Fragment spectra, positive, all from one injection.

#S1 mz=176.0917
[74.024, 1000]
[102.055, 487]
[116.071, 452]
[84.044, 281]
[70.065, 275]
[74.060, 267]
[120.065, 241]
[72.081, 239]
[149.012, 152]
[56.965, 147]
Ion C7H14NO4+, likely [M+H]+ of C7H13NO4; structure open. Class: Carboxylic acids and derivatives. tR 22 s.

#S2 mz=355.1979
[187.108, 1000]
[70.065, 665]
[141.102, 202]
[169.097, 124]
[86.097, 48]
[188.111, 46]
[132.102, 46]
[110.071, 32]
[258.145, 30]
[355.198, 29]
Assigned ions: 187.108 C8H15N2O3+, 141.102 C7H13N2O+, 70.065 C4H8N+. Ion C16H27N4O5+, likely [M+H]+ of C16H26N4O5; structure open. Class: Polypeptides. tR 25 s.
Structure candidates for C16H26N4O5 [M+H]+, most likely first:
  CC(N)C(=O)N1CCCC1C(=O)N1CCCC1C(=O)NC(C)C(=O)O (in silico) (0.21)
  none of these (0.79)

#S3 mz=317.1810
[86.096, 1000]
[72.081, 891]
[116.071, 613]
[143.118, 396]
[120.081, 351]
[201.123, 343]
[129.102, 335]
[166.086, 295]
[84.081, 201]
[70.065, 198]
Ion C13H25N4O5+, likely [M+H]+ of C13H24N4O5; structure open. tR 27 s.

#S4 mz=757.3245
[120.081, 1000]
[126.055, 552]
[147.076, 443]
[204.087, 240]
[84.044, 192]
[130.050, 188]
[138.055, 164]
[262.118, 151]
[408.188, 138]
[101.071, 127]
Ion C32H49N6O15+, likely [M+H]+ of C32H48N6O15; structure open. Class: Polypeptides. tR 31 s.

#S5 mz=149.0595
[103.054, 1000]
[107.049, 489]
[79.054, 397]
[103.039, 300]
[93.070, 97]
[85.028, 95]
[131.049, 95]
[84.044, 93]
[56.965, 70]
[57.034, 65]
Peaks explained: 131.049 C9H7O+, 107.049 C7H7O+, 103.054 C8H7+, 93.070 C7H9+, 85.028 C4H5O2+, 79.054 C6H7+. Ion C9H9O2+, likely [M+H]+ of C9H8O2; structure open. tR 31 s.

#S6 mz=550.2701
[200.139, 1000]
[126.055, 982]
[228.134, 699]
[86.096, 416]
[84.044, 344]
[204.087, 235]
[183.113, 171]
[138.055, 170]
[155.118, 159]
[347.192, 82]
Ion C22H40N5O11+, likely [M+H]+ of C22H39N5O11; structure open. tR 31 s.
Structure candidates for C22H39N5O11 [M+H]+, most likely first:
  CCC(C)C(NC(=O)C(N)CC(=O)NC1OC(CO)C(O)C(O)C1NC(C)=O)C(=O)NC(C(=O)O)C(C)O (in silico) (0.08)
  CCC(C)C(NC(=O)C(N)CC(N)=O)C(=O)NC(C(=O)O)C(C)OC1OC(CO)C(O)C(O)C1NC(C)=O (in silico) (0.03)
  none of these (0.89)

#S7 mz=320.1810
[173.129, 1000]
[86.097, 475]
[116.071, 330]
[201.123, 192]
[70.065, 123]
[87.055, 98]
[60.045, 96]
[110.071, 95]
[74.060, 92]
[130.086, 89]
Peaks explained: 173.129 C8H17N2O2+, 116.071 C5H10NO2+, 86.097 C5H12N+. Ion C13H26N3O6+, likely [M+H]+ of C13H25N3O6; structure open. tR 33 s.

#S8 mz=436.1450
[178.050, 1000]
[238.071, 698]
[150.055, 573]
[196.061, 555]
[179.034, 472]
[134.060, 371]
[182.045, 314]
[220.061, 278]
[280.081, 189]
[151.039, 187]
Main product ions: 238.071 C11H12NO5+, 196.061 C9H10NO4+, 179.034 C9H7O4+, 178.050 C9H8NO3+, 150.055 C8H8NO2+, 134.060 C8H8NO+. The ion is C17H26NO12+. tR 36 s.

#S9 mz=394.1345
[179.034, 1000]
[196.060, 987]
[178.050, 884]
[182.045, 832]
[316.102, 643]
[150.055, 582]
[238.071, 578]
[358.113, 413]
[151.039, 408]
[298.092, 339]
The ion is C15H24NO11+. tR 37 s.

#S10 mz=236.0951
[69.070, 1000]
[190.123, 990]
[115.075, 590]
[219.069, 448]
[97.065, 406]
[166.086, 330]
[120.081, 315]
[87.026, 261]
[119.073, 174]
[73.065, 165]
Fragments: 219.069 C9H15O4S+, 115.075 C6H11O2+, 69.070 C5H9+. Ion C9H18NO4S+, likely [M+H]+ of C9H17NO4S; structure open. Class: Carboxylic acids and derivatives. tR 55 s.
Structure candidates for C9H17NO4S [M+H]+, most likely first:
  6-(2-amino-2-carboxyethyl)sulfanylhexanoic acid, NC(CSCCCCCC(=O)O)C(=O)O (0.41)
  CCCC(CC(=O)O)SCC(N)C(=O)O (in silico) (0.03)
  none of these (0.56)

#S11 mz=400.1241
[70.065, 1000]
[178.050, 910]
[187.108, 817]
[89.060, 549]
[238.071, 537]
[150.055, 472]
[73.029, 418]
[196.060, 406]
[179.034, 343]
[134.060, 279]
The ion is C17H22NO10+. tR 61 s.
Structure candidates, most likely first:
  CC(=O)OCC(OC(C)=O)C(OC(C)=O)C1OC(C(=O)O)=CC2OC(C)=NC21 as [M+H]+ (0.13)
  CC(=O)NC1C(O)C=C(C(=O)O)OC1C(OC(C)=O)C(COC(C)=O)OC(C)=O as [M+H-H2O]+ (0.13)
  none of these (0.74)

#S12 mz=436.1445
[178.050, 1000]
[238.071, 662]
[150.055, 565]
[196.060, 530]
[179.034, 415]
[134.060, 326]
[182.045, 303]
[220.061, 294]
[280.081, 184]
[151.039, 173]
The ion is C17H26NO12+. tR 66 s.

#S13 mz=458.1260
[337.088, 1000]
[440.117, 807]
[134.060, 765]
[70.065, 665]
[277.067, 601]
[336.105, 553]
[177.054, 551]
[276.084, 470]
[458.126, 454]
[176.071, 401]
Ion C17H25NNaO12+, likely [M+Na]+ of C17H25NO12; structure open. This ion alone may not settle the call. tR 67 s.

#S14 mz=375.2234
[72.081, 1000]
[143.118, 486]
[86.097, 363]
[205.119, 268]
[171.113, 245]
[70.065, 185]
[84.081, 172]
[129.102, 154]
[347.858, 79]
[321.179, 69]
The ion is C16H31N4O6+. tR 69 s.

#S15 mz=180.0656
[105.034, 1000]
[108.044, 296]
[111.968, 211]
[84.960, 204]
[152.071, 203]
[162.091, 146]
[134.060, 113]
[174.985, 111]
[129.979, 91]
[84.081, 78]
Fragments: 152.071 C8H10NO2+, 134.060 C8H8NO+, 108.044 C6H6NO+, 105.034 C7H5O+. Ion C9H10NO3+, likely [M+H]+ of C9H9NO3; structure open. tR 71 s.
Structure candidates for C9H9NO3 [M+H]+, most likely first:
  Hippuric acid, O=C(O)CNC(=O)c1ccccc1 (0.35)
  none of these (0.65)

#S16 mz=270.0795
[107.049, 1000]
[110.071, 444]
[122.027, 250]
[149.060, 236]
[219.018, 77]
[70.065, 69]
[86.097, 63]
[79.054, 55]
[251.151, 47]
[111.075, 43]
Fragment formulas: 149.060 C9H9O2+, 122.027 C3H8NO2S+, 107.049 C7H7O+, 86.097 C5H12N+, 79.054 C6H7+, 70.065 C4H8N+. Ion C12H16NO4S+, likely [M+H]+ of C12H15NO4S; structure open. Class: Carboxylic acids and derivatives. tR 78 s.
Structure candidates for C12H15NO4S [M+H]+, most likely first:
  NC(CSC(CC(=O)O)c1ccccc1)C(=O)O (in silico) (0.21)
  none of these (0.79)

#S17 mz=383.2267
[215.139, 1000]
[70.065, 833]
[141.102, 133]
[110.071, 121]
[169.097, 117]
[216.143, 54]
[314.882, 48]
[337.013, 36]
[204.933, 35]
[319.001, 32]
Ion C18H31N4O5+, likely [M+H]+ of C18H30N4O5; structure open. Class: Polypeptides. tR 90 s.
Structure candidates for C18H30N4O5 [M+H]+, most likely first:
  CC(NC(=O)C1CCCN1)C(=O)N1CCCC1C(=O)NC(C(=O)O)C(C)C (in silico) (0.21)
  none of these (0.79)

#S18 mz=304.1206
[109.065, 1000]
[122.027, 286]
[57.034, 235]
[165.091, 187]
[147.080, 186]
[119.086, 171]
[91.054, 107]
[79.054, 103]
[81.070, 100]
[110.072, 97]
Ion C13H22NO5S+, likely [M+H]+ of C13H21NO5S; structure open. tR 98 s.

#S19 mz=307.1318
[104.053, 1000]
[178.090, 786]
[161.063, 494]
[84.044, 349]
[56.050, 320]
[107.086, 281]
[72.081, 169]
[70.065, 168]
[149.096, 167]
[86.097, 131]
Fragments: 178.090 C7H16NO2S+, 161.063 C7H13O2S+, 104.053 C4H10NS+. Tentative composition C12H23N2O5S+. tR 130 s.

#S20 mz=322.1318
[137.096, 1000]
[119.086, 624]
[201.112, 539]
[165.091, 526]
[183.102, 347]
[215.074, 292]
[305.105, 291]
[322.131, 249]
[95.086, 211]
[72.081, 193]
The ion is C13H24NO6S+. Class: Carboxylic acids and derivatives. tR 150 s.

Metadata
Species: Homo sapiens
MS platform: Q Exactive
Study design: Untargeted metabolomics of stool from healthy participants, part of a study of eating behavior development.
Extract: ethanol-water (9:1)
Material: stool
Method: C18 RP-UHPLC, Q Exactive, positive mode
Clinical group: healthy
Dataset: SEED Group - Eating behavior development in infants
Tags: Metabolomics
